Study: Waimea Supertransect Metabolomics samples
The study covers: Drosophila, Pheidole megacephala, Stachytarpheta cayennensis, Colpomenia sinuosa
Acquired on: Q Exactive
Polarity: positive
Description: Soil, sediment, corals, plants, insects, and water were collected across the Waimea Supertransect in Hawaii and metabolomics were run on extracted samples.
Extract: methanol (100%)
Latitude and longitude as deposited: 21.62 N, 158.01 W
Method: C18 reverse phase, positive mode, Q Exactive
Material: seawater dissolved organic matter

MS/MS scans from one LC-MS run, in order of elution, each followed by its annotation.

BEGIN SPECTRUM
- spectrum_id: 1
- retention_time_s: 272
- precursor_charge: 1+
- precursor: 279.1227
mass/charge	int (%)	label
105.070	19.6	C8H9+
131.086	25.1	C10H11+
133.101	23.3	C10H13+
145.102	33.7	C11H13+
159.081	46.6	C11H11O+
159.117	34.5	C12H15+
163.075	21.2	C10H11O2+
167.070	34.8	C9H11O3+
173.096	41.4	C12H13O+
173.133	32.7	C13H17+
177.055	21.5	C10H9O3+
177.091	36.8	C11H13O2+
187.076	71.6	C12H11O2+
187.112	27.4	C13H15O+
187.149	22.2
191.071	25.5	C11H11O3+
191.107	54.5	C12H15O2+
201.091	37.5	C13H13O2+
201.128	46.4	C14H17O+
205.087	32.2	C12H13O3+
205.122	28.3	C13H17O2+
209.081	100.0	C11H13O4+
215.107	21.4	C14H15O2+
219.067	23.0	C12H11O4+
219.102	78.2	C13H15O3+
219.137	48.9
229.122	21.6
233.118	41.7	C14H17O3+
233.153	35.4
237.112	18.6	C13H17O4+
243.101	20.9	C15H15O3+
247.096	35.3	C14H15O4+
247.133	40.8
261.114	54.3	C15H17O4+
261.150	45.4
279.124	67.5	C15H19O5+ (precursor)
END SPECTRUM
The ion is C15H19O5+. Confidence 1.00.

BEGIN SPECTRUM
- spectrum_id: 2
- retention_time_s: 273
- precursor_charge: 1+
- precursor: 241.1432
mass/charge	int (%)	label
79.055	8.5	C6H7+
81.071	16.3	C6H9+
93.071	22.9	C7H9+
95.050	11.2	C6H7O+
95.086	13.8	C7H11+
105.070	9.0	C8H9+
107.086	17.7	C8H11+
109.065	44.3	C7H9O+
109.102	13.4	C8H13+
111.081	9.6	C7H11O+
121.065	14.2	C8H9O+
121.102	50.6	C9H13+
123.081	100.0	C8H11O+
123.117	11.6	C9H15+
127.076	19.3	C7H11O2+
135.081	11.6	C9H11O+
135.117	10.6	C10H15+
137.096	8.3	C9H13O+
139.112	11.3	C9H15O+
141.091	14.8	C8H13O2+
145.102	22.1	C11H13+
149.060	17.0
149.096	36.6	C10H13O+
153.091	10.3	C9H13O2+
163.076	9.7	C10H11O2+
163.112	35.9	C11H15O+
167.071	13.8	C9H11O3+
167.107	10.6	C10H15O2+
173.097	12.8	C12H13O+
181.087	17.3	C10H13O3+
181.123	22.6	C11H17O2+
183.102	63.3	C10H15O3+
191.107	24.0	C12H15O2+
209.081	9.2
209.118	16.9	C12H17O3+
223.134	8.9	C13H19O3+
END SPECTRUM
The ion is C13H21O4+. Confidence 1.00.

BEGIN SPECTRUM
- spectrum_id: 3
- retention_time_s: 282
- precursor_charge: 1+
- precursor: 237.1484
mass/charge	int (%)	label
81.071	11.3	C6H9+
93.071	13.2	C7H9+
95.086	13.1	C7H11+
97.065	10.7	C6H9O+
105.034	6.5	C7H5O+
105.070	17.2	C8H9+
107.086	18.8	C8H11+
109.065	6.6	C7H9O+
109.102	11.2	C8H13+
115.076	11.5	C6H11O2+
119.086	16.1	C9H11+
121.102	20.2	C9H13+
123.117	6.6	C9H15+
131.086	12.1	C10H11+
133.102	14.9	C10H13+
135.081	8.3	C9H11O+
135.117	10.4	C10H15+
145.101	22.6	C11H13+
147.117	6.9	C11H15+
149.096	10.9	C10H13O+
149.133	9.4	C11H17+
159.117	30.7	C12H15+
161.133	33.7	C12H17+
163.076	14.5	C10H11O2+
163.112	11.1	C11H15O+
173.133	13.5	C13H17+
177.091	16.2	C11H13O2+
177.128	23.5	C12H17O+
191.144	9.4	C13H19O+
192.138	7.9
201.164	29.6
205.087	7.9
205.123	14.3	C13H17O2+
219.139	15.7	C14H19O2+
219.174	20.3
237.148	100.0	C14H21O3+ (precursor)
END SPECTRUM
The ion is C14H21O3+. Confidence 1.00.

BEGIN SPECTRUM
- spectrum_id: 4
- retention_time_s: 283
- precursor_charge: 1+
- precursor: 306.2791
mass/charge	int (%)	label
130.159	40.0	C8H20N+
177.128	100.0	C12H17O+
306.280	39.4	C20H36NO+ (precursor)
END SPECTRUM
Likely formula C20H35NO ([M+H]+, ion C20H36NO+). Confidence 0.78.
Ranked candidates for C20H35NO [M+H]+: 2-tert-butyl-6-[(dibutylamino)methyl]-4-methylphenol, CCCCN(CCCC)Cc1cc(C)cc(C(C)(C)C)c1O (34%) | 2-tert-butyl-4-[(dibutylamino)methyl]-6-methylphenol, CCCCN(CCCC)Cc1cc(C)c(O)c(C(C)(C)C)c1 (4%) | not listed (62%)

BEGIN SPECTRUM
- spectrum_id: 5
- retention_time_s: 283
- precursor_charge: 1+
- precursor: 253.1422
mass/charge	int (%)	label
81.071	26.3	C6H9+
93.070	27.8	C7H9+
95.086	30.9	C7H11+
97.029	25.7	C5H5O2+
99.045	20.3	C5H7O2+
105.070	33.5	C8H9+
107.086	44.2	C8H11+
109.065	27.3	C7H9O+
109.102	23.5	C8H13+
119.086	62.5	C9H11+
121.101	25.1	C9H13+
123.081	34.5	C8H11O+
133.101	60.8	C10H13+
137.097	21.6	C9H13O+
147.117	41.0	C11H15+
151.076	74.7	C9H11O2+
157.101	24.6	C12H13+
159.117	22.0	C12H15+
161.060	20.1
161.096	51.4	C11H13O+
165.091	23.3	C10H13O2+
175.112	61.1	C12H15O+
179.071	28.6	C10H11O3+
179.107	35.1	C11H15O2+
193.050	45.6
193.086	35.4	C11H13O3+
193.122	57.2	C12H17O2+
197.081	38.6	C10H13O4+
203.107	37.0	C13H15O2+
207.138	62.5	C13H19O2+
217.159	22.9
221.081	24.8
221.117	54.4	C13H17O3+
235.134	39.0	C14H19O3+
235.169	46.8
253.143	100.0	C14H21O4+ (precursor)
END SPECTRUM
The ion is C14H21O4+. Confidence 1.00.
